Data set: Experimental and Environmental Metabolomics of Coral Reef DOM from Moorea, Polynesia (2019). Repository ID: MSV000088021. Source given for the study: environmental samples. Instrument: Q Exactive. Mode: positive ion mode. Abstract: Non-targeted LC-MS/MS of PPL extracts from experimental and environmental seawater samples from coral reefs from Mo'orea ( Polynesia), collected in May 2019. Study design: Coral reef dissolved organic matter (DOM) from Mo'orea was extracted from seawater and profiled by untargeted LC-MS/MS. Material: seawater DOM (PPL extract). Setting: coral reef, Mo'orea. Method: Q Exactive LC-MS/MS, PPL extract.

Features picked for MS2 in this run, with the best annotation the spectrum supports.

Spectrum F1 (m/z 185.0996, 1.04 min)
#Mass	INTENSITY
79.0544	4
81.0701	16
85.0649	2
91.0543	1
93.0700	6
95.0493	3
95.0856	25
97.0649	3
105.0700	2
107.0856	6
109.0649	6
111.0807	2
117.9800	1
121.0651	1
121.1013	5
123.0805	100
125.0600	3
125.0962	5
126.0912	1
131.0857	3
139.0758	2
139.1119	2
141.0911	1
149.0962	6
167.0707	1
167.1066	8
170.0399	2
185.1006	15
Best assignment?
Composition C10H17OS+; not identified further.
Peak assignments: 81.0701 = C6H9+ (loss of C4H8OS); 93.0700 = C7H9+ (loss of C3H8OS); 95.0856 = C7H11+ (loss of C3H6OS); 107.0856 = C8H11+ (loss of C2H6OS); 109.0649 = C7H9O+ (loss of C3H8S); 125.0962 = C8H13O+ (loss of C2H4S); 149.0962 = C10H13O+ (loss of H4S); 185.1006 = C10H17OS+ (precursor)

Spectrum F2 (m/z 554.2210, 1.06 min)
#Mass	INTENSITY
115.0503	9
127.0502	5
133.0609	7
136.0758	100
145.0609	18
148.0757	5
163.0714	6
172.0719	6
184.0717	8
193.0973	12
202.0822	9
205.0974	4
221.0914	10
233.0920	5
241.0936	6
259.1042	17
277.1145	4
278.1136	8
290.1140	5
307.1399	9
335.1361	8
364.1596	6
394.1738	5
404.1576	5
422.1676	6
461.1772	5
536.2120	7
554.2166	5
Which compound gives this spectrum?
Ion C22H32N7O10+, likely [M+H]+ of C22H31N7O10; structure open.
Peak assignments: 115.0503 = C4H7N2O2+; 127.0502 = C5H7N2O2+; 133.0609 = C4H9N2O3+; 136.0758 = C8H10NO+; 145.0609 = C5H9N2O3+; 148.0757 = C9H10NO+; 163.0714 = C5H11N2O4+; 172.0719 = C6H10N3O3+; 184.0717 = C7H10N3O3+; 193.0973 = C10H13N2O2+; 202.0822 = C7H12N3O4+; 205.0974 = C11H13N2O2+; 221.0914 = C11H13N2O3+; 233.0920 = C12H13N2O3+; 241.0936 = C9H13N4O4+; 259.1042 = C9H15N4O5+; 277.1145 = C9H17N4O6+; 278.1136 = C13H16N3O4+; 307.1399 = C14H19N4O4+; 364.1596 = C15H26NO9+ (loss of C7H6N6O); 422.1676 = C18H24N5O7+ (loss of C4H8N2O3); 461.1772 = C20H25N6O7+ (loss of C2H7NO3); 554.2166 = C22H32N7O10+ (precursor)

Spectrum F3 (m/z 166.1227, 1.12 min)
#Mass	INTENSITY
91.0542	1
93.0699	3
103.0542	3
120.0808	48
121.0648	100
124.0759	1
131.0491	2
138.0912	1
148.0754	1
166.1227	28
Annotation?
Composition C10H16NO+; not identified further.
Peak assignments: 120.0808 = C8H10N+ (loss of C2H6O); 121.0648 = C8H9O+ (loss of C2H7N); 166.1227 = C10H16NO+ (precursor)

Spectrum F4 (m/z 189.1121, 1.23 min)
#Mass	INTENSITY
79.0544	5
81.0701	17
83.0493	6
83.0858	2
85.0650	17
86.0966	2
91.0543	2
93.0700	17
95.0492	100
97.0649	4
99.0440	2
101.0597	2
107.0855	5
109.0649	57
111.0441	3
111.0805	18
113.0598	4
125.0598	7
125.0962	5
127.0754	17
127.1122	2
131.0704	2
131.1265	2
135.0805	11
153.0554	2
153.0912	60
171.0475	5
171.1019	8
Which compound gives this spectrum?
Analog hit: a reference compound | CC=CC(CC(=O)O)CC(=O)O | [M+H]+ | delta +16.0313 | +CH4. Likely C9H16O4, observed as [M+H]+. The link is tentative.
Peak assignments: 79.0544 = C6H7+ (loss of C3H10O4); 81.0701 = C6H9+ (loss of C3H8O4); 85.0650 = C5H9O+ (loss of C4H8O3); 91.0543 = C7H7+ (loss of C2H10O4); 93.0700 = C7H9+ (loss of C2H8O4); 95.0492 = C6H7O+ (loss of C3H10O3); 97.0649 = C6H9O+ (loss of C3H8O3); 101.0597 = C5H9O2+ (loss of C4H8O2); 107.0855 = C8H11+ (loss of CH6O4); 109.0649 = C7H9O+ (loss of C2H8O3); 111.0805 = C7H11O+ (loss of C2H6O3); 113.0598 = C6H9O2+ (loss of C3H8O2); 125.0962 = C8H13O+ (loss of CH2O2 + H2O); 127.0754 = C7H11O2+ (loss of C2H6O2); 153.0912 = C9H13O2+ (loss of 2 H2O); 171.1019 = C9H15O3+ (loss of H2O)

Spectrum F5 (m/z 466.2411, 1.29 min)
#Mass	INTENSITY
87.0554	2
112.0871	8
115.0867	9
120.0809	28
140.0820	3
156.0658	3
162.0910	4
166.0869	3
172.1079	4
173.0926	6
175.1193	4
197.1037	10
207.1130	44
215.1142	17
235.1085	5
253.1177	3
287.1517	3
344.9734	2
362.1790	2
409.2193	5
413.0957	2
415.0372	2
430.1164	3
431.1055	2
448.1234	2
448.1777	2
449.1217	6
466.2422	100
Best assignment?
Ion C20H32N7O6+, likely [M+H]+ of C20H31N7O6; structure open.
Peak assignments: 87.0554 = C3H7N2O+; 112.0871 = C5H10N3+; 115.0867 = C5H11N2O+; 120.0809 = C8H10N+; 140.0820 = C6H10N3O+; 156.0658 = C7H10NO3+; 162.0910 = C10H12NO+; 166.0869 = C9H12NO2+; 172.1079 = C7H14N3O2+; 173.0926 = C7H13N2O3+; 175.1193 = C6H15N4O2+; 197.1037 = C8H13N4O2+; 207.1130 = C11H15N2O2+; 215.1142 = C8H15N4O3+; 235.1085 = C12H15N2O3+; 253.1177 = C12H17N2O4+; 362.1790 = C12H24N7O6+ (loss of C8H8); 409.2193 = C18H29N6O5+ (loss of C2H3NO); 466.2422 = C20H32N7O6+ (precursor)

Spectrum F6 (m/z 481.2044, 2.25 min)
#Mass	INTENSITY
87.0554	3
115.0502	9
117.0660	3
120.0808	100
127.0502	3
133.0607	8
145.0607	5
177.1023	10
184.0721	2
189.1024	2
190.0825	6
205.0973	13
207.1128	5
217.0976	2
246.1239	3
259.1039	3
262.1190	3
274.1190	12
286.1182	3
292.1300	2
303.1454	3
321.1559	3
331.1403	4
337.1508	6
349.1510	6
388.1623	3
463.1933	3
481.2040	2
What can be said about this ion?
Ion C20H29N6O8+, likely [M+H]+ of C20H28N6O8; structure open. Likely class: Polypeptides.
Peak assignments: 115.0502 = C4H7N2O2+; 120.0808 = C8H10N+; 133.0607 = C4H9N2O3+; 145.0607 = C5H9N2O3+; 177.1023 = C10H13N2O+; 190.0825 = C6H12N3O4+; 205.0973 = C11H13N2O2+; 207.1128 = C11H15N2O2+; 274.1190 = C14H16N3O3+; 331.1403 = C16H19N4O4+ (loss of C4H10N2O4); 337.1508 = C15H21N4O5+ (loss of C5H8N2O3); 349.1510 = C16H21N4O5+ (loss of C4H8N2O3); 481.2040 = C20H29N6O8+ (precursor)

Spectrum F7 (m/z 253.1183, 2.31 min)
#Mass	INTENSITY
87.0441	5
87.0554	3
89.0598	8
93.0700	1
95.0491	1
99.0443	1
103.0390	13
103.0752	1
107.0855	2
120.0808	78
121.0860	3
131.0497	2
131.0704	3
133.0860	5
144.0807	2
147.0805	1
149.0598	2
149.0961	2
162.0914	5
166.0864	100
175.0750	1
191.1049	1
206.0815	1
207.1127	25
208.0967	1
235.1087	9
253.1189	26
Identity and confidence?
[M+H]+ of C12H16N2O4: Ser-phe, NC(CO)C(=O)NC(Cc1ccccc1)C(=O)O, or an isomer much like it.
Ranked candidates for C12H16N2O4 [M+H]+: 0.90 Ser-phe, NC(CO)C(=O)NC(Cc1ccccc1)C(=O)O; 0.10 other
Peak assignments: 87.0441 = C4H7O2+ (loss of C8H10N2O2); 89.0598 = C4H9O2+ (loss of C8H8N2O2); 103.0390 = C4H7O3+ (loss of C8H10N2O); 120.0808 = C8H10N+ (loss of C4H7NO4); 162.0914 = C10H12NO+ (loss of C2H5NO3); 166.0864 = C9H12NO2+ (loss of C3H5NO2); 207.1127 = C11H15N2O2+ (loss of CH2O2); 235.1087 = C12H15N2O3+ (loss of H2O); 253.1189 = C12H17N2O4+ (precursor)

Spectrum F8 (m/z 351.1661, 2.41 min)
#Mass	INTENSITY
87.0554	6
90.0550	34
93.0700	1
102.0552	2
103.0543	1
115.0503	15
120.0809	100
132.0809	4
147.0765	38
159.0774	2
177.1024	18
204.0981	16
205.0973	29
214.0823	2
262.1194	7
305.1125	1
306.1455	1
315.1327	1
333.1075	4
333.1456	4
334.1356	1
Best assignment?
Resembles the [M+H]+ spectrum of PheGlyGlyPhe (NC(Cc1ccccc1)C(=O)NCC(=O)NCC(=O)NC(Cc1ccccc1)C(=O)O, m/z 427.1976); the precursor differs by -C6H4. Formula C16H22N4O5, [M+H]+.
Peak assignments: 87.0554 = C3H7N2O+; 90.0550 = C3H8NO2+; 103.0543 = C8H7+; 115.0503 = C4H7N2O2+; 120.0809 = C8H10N+; 132.0809 = C9H10N+; 147.0765 = C5H11N2O3+; 177.1024 = C10H13N2O+ (loss of C6H10N2O4); 204.0981 = C7H14N3O4+ (loss of C9H9NO); 205.0973 = C11H13N2O2+ (loss of C5H10N2O3); 214.0823 = C8H12N3O4+ (loss of C8H11NO); 262.1194 = C13H16N3O3+ (loss of C3H7NO2)

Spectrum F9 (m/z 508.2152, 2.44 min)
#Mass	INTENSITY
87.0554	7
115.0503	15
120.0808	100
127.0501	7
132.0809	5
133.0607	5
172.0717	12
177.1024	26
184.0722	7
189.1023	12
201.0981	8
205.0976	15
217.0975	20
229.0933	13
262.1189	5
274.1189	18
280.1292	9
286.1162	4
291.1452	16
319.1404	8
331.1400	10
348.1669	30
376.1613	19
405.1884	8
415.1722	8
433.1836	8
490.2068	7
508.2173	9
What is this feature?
Ion C21H30N7O8+, likely [M+H]+ of C21H29N7O8; structure open.
Ranked candidates for C21H29N7O8 [M+H]+: 0.07 NCC(=O)NCC(=O)NCC(=O)NC(Cc1ccccc1)C(=O)NCC(=O)NCC(=O)NCC(=O)O (in silico); 0.03 NCC(=O)NCC(=O)NC(Cc1ccccc1)C(=O)NCC(=O)NCC(=O)NCC(=O)NCC(=O)O (in silico); 0.90 other
Peak assignments: 87.0554 = C3H7N2O+; 115.0503 = C4H7N2O2+; 120.0808 = C8H10N+; 127.0501 = C5H7N2O2+; 132.0809 = C9H10N+; 133.0607 = C4H9N2O3+; 172.0717 = C6H10N3O3+; 177.1024 = C10H13N2O+; 184.0722 = C7H10N3O3+; 189.1023 = C11H13N2O+; 201.0981 = C7H13N4O3+; 205.0976 = C11H13N2O2+; 217.0975 = C12H13N2O2+; 229.0933 = C8H13N4O4+; 262.1189 = C13H16N3O3+; 274.1189 = C14H16N3O3+; 280.1292 = C13H18N3O4+; 291.1452 = C14H19N4O3+; 319.1404 = C15H19N4O4+ (loss of C6H11N3O4); 331.1400 = C16H19N4O4+ (loss of C5H11N3O4); 348.1669 = C16H22N5O4+ (loss of C5H8N2O4); 376.1613 = C17H22N5O5+ (loss of C4H8N2O3); 405.1884 = C18H25N6O5+ (loss of C3H5NO3); 415.1722 = C19H23N6O5+ (loss of C2H7NO3); 433.1836 = C19H25N6O6+ (loss of C2H5NO2); 508.2173 = C21H30N7O8+ (precursor)

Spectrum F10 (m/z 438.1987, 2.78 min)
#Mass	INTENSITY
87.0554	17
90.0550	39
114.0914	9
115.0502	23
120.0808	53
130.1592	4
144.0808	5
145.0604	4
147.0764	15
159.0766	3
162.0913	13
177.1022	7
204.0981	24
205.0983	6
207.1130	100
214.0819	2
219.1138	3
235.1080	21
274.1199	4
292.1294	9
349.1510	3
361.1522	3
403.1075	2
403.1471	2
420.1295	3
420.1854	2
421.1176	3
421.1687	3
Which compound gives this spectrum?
Ion C19H28N5O7+, likely [M+H]+ of C19H27N5O7; structure open.
Peak assignments: 87.0554 = C3H7N2O+; 90.0550 = C3H8NO2+; 114.0914 = C6H12NO+; 115.0502 = C4H7N2O2+; 120.0808 = C8H10N+; 130.1592 = C8H20N+; 144.0808 = C10H10N+; 145.0604 = C5H9N2O3+; 147.0764 = C5H11N2O3+; 162.0913 = C10H12NO+; 177.1022 = C10H13N2O+; 204.0981 = C7H14N3O4+; 207.1130 = C11H15N2O2+; 235.1080 = C12H15N2O3+; 292.1294 = C14H18N3O4+ (loss of C5H10N2O3)

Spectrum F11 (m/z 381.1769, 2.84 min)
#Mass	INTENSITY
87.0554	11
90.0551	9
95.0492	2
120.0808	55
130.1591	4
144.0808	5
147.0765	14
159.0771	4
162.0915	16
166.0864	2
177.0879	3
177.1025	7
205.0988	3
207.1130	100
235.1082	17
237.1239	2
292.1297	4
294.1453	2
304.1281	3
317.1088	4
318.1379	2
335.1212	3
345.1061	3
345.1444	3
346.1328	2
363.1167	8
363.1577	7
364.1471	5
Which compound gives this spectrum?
Ion C17H25N4O6+, likely [M+H]+ of C17H24N4O6; structure open. Likely class: Polypeptides.
Peak assignments: 87.0554 = C3H7N2O+; 90.0551 = C3H8NO2+; 120.0808 = C8H10N+; 130.1591 = C8H20N+; 144.0808 = C10H10N+; 147.0765 = C5H11N2O3+; 159.0771 = C6H11N2O3+; 162.0915 = C10H12NO+; 177.1025 = C10H13N2O+; 207.1130 = C11H15N2O2+ (loss of C6H10N2O4); 235.1082 = C12H15N2O3+ (loss of C5H10N2O3)

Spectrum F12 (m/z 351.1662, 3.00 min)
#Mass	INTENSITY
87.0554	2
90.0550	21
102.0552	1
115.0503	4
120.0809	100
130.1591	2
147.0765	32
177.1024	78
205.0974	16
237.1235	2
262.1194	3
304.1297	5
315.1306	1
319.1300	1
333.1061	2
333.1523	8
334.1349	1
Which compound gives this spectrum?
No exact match. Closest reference: PheGlyGlyPhe, NC(Cc1ccccc1)C(=O)NCC(=O)NCC(=O)NC(Cc1ccccc1)C(=O)O ([M+H]+ 427.1976), shifted by -76.0313 (-C6H4). Ion C16H23N4O5+, neutral C16H22N4O5. Treat the relationship as a lead only.
Peak assignments: 87.0554 = C3H7N2O+; 90.0550 = C3H8NO2+; 115.0503 = C4H7N2O2+; 120.0809 = C8H10N+; 147.0765 = C5H11N2O3+; 177.1024 = C10H13N2O+ (loss of C6H10N2O4); 205.0974 = C11H13N2O2+ (loss of C5H10N2O3); 262.1194 = C13H16N3O3+ (loss of C3H7NO2)

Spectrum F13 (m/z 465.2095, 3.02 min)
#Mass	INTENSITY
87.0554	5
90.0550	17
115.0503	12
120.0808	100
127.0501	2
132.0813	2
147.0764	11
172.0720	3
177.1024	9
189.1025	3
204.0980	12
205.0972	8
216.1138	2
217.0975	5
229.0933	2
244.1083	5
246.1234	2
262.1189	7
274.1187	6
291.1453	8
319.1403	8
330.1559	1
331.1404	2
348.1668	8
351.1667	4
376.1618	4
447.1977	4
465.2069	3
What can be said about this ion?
Ion C20H29N6O7+, likely [M+H]+ of C20H28N6O7; structure open.
Ranked candidates for C20H28N6O7 [M+H]+: 0.19 COC(=O)CNC(=O)CNC(=O)CNC(=O)C(Cc1ccccc1)NC(=O)CNC(=O)CN (in silico); 0.04 CC(NC(=O)CNC(=O)CNC(=O)C(Cc1ccccc1)NC(=O)CNC(=O)CN)C(=O)O (in silico); 0.77 other
Peak assignments: 87.0554 = C3H7N2O+; 90.0550 = C3H8NO2+; 115.0503 = C4H7N2O2+; 120.0808 = C8H10N+; 147.0764 = C5H11N2O3+; 177.1024 = C10H13N2O+; 204.0980 = C7H14N3O4+; 205.0972 = C11H13N2O2+; 217.0975 = C12H13N2O2+; 244.1083 = C13H14N3O2+; 262.1189 = C13H16N3O3+; 274.1187 = C14H16N3O3+ (loss of C6H13N3O4); 291.1453 = C14H19N4O3+ (loss of C6H10N2O4); 319.1403 = C15H19N4O4+ (loss of C5H10N2O3); 348.1668 = C16H22N5O4+ (loss of C4H7NO3); 351.1667 = C16H23N4O5+ (loss of C4H6N2O2); 465.2069 = C20H29N6O7+ (precursor)

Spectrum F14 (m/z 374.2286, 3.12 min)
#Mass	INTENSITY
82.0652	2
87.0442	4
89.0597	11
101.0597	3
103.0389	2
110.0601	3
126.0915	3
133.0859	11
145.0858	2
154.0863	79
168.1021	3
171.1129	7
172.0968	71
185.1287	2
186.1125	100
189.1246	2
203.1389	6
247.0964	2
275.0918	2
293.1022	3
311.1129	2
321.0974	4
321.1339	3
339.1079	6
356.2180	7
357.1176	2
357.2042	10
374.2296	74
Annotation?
Composition C17H32N3O6+; not identified further.
Peak assignments: 89.0597 = C4H9O2+; 154.0863 = C8H12NO2+; 171.1129 = C8H15N2O2+; 172.0968 = C8H14NO3+; 186.1125 = C9H16NO3+ (loss of C8H16N2O3); 203.1389 = C9H19N2O3+ (loss of C8H13NO3); 356.2180 = C17H30N3O5+ (loss of H2O); 374.2296 = C17H32N3O6+ (precursor)

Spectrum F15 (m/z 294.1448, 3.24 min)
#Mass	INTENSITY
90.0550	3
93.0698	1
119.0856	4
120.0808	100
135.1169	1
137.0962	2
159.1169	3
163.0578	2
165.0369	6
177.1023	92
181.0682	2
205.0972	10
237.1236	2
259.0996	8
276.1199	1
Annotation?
Ion C14H20N3O4+, likely [M+H]+ of C14H19N3O4; structure open. Likely class: Carboxylic acids and derivatives.
Ranked candidates for C14H19N3O4 [M+H]+: 0.51 Gly-Phe-Ala, CC(NC(=O)C(Cc1ccccc1)NC(=O)CN)C(=O)O; 0.49 other
Peak assignments: 120.0808 = C8H10N+ (loss of C6H10N2O4); 177.1023 = C10H13N2O+ (loss of C4H7NO3); 205.0972 = C11H13N2O2+ (loss of C3H7NO2)

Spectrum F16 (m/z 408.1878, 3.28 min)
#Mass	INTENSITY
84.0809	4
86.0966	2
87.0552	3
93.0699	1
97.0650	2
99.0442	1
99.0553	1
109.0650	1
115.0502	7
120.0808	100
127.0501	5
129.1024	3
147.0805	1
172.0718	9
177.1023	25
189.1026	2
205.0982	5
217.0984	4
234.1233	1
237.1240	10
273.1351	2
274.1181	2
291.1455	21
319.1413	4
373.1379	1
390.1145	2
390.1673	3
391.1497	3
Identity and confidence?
Ion C18H26N5O6+, likely [M+H]+ of C18H25N5O6; structure open. Likely class: Polypeptides.
Ranked candidates for C18H25N5O6 [M+H]+: 0.20 CC(NC(=O)C(Cc1ccccc1)NC(=O)CNC(=O)CNC(=O)CN)C(=O)O (in silico); 0.80 other
Peak assignments: 115.0502 = C4H7N2O2+; 120.0808 = C8H10N+; 127.0501 = C5H7N2O2+; 172.0718 = C6H10N3O3+; 177.1023 = C10H13N2O+; 205.0982 = C11H13N2O2+; 237.1240 = C12H17N2O3+ (loss of C6H9N3O3); 291.1455 = C14H19N4O3+ (loss of C4H7NO3)

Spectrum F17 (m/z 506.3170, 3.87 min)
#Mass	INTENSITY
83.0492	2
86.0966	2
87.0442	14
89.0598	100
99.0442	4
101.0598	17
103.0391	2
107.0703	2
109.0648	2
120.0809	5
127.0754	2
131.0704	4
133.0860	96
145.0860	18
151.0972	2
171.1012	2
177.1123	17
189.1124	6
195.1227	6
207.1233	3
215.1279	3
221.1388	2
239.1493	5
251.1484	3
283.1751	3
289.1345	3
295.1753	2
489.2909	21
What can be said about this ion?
Level 3: related to the [M+NH4]+ ion of dodecaethylene glycol, OCCOCCOCCOCCOCCOCCOCCOCCOCCOCCOCCOCCO, with -C3H6O (-58.0419 Da). That gives C21H44O12 ([M+NH4]+). The link is tentative.
Peak assignments: 87.0442 = C4H7O2+; 89.0598 = C4H9O2+; 120.0809 = C8H10N+; 131.0704 = C6H11O3+; 177.1123 = C8H17O4+; 207.1233 = C9H19O5+; 221.1388 = C10H21O5+; 251.1484 = C11H23O6+; 489.2909 = C21H45O12+ (loss of NH3)

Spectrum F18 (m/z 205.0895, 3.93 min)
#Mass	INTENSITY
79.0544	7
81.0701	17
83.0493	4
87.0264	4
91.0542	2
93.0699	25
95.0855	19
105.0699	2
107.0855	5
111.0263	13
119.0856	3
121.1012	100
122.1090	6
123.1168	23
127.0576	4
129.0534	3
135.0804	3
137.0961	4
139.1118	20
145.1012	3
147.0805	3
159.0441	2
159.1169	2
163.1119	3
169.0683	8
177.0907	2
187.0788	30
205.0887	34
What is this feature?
Composition C9H17O3S+; not identified further.
Peak assignments: 79.0544 = C6H7+ (loss of C3H10O3S); 81.0701 = C6H9+ (loss of C3H8O3S); 83.0493 = C5H7O+ (loss of C4H10O2S); 93.0699 = C7H9+ (loss of C2H8O3S); 95.0855 = C7H11+ (loss of C2H6O3S); 107.0855 = C8H11+ (loss of CH6O3S); 111.0263 = C6H7S+ (loss of C3H10O3); 123.1168 = C9H15+ (loss of H2O3S); 127.0576 = C7H11S+ (loss of C2H6O3); 139.1118 = C9H15O+ (loss of H2O2S); 169.0683 = C9H13OS+ (loss of 2 H2O); 187.0788 = C9H15O2S+ (loss of H2O); 205.0887 = C9H17O3S+ (precursor)

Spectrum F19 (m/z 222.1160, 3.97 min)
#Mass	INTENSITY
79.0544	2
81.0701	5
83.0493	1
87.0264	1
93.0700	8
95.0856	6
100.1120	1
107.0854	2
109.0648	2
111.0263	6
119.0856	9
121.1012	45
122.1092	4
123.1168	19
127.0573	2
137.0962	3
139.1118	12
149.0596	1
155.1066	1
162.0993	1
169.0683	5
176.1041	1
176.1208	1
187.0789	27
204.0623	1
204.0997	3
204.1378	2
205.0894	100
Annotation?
Composition C9H20NO3S+; not identified further.
Peak assignments: 81.0701 = C6H9+ (loss of C3H11NO3S); 93.0700 = C7H9+ (loss of C2H11NO3S); 95.0856 = C7H11+ (loss of C2H9NO3S); 111.0263 = C6H7S+ (loss of C3H13NO3); 119.0856 = C9H11+ (loss of H9NO3S); 123.1168 = C9H15+ (loss of H5NO3S); 139.1118 = C9H15O+ (loss of H5NO2S); 169.0683 = C9H13OS+ (loss of 2 H2O + NH3); 187.0789 = C9H15O2S+ (loss of H2O + NH3); 205.0894 = C9H17O3S+ (loss of NH3)

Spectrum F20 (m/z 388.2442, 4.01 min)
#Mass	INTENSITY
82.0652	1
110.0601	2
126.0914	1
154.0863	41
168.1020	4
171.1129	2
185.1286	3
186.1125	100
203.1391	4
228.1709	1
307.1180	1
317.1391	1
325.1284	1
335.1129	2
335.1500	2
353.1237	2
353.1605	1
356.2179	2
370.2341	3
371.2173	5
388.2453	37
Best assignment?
Ion formula probably C18H34N3O6+.
Peak assignments: 154.0863 = C8H12NO2+; 186.1125 = C9H16NO3+; 203.1391 = C9H19N2O3+ (loss of C9H15NO3); 371.2173 = C18H31N2O6+ (loss of NH3); 388.2453 = C18H34N3O6+ (precursor)

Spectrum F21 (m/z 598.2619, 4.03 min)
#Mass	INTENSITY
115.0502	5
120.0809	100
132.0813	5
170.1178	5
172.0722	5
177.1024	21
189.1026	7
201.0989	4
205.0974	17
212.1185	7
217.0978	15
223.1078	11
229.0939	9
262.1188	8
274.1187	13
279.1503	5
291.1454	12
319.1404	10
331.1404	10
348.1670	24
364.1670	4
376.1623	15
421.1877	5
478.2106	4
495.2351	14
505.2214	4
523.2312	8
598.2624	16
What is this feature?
Ion C28H36N7O8+, likely [M+H]+ of C28H35N7O8; structure open. Likely class: Polypeptides.
Peak assignments: 115.0502 = C4H7N2O2+; 120.0809 = C8H10N+; 132.0813 = C9H10N+; 170.1178 = C9H16NO2+; 172.0722 = C6H10N3O3+; 177.1024 = C10H13N2O+; 189.1026 = C11H13N2O+; 201.0989 = C7H13N4O3+; 205.0974 = C11H13N2O2+; 212.1185 = C13H14N3+; 217.0978 = C12H13N2O2+; 223.1078 = C11H15N2O3+; 229.0939 = C8H13N4O4+; 262.1188 = C13H16N3O3+; 274.1187 = C14H16N3O3+; 291.1454 = C14H19N4O3+; 319.1404 = C15H19N4O4+; 331.1404 = C16H19N4O4+; 348.1670 = C16H22N5O4+; 376.1623 = C17H22N5O5+; 421.1877 = C23H25N4O4+ (loss of C5H11N3O4); 495.2351 = C25H31N6O5+ (loss of C3H5NO3); 523.2312 = C26H31N6O6+ (loss of C2H5NO2); 598.2624 = C28H36N7O8+ (precursor)

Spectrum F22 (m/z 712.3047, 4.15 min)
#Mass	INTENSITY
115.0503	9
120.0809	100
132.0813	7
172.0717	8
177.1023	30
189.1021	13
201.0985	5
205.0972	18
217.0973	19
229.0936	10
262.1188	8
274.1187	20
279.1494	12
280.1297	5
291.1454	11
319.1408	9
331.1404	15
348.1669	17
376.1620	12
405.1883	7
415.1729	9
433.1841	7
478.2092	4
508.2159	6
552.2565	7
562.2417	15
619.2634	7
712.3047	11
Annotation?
Ion C32H42N9O10+, likely [M+H]+ of C32H41N9O10; structure open. Likely class: Polypeptides.
Peak assignments: 115.0503 = C4H7N2O2+; 120.0809 = C8H10N+; 132.0813 = C9H10N+; 172.0717 = C6H10N3O3+; 177.1023 = C10H13N2O+; 189.1021 = C11H13N2O+; 201.0985 = C7H13N4O3+; 205.0972 = C11H13N2O2+; 217.0973 = C12H13N2O2+; 262.1188 = C13H16N3O3+; 274.1187 = C14H16N3O3+; 279.1494 = C18H19N2O+; 291.1454 = C14H19N4O3+; 331.1404 = C16H19N4O4+; 348.1669 = C16H22N5O4+; 405.1883 = C18H25N6O5+; 415.1729 = C19H23N6O5+; 433.1841 = C19H25N6O6+; 478.2092 = C25H28N5O5+; 508.2159 = C21H30N7O8+; 562.2417 = C28H32N7O6+ (loss of C4H10N2O4); 619.2634 = C30H35N8O7+ (loss of C2H7NO3); 712.3047 = C32H42N9O10+ (precursor)
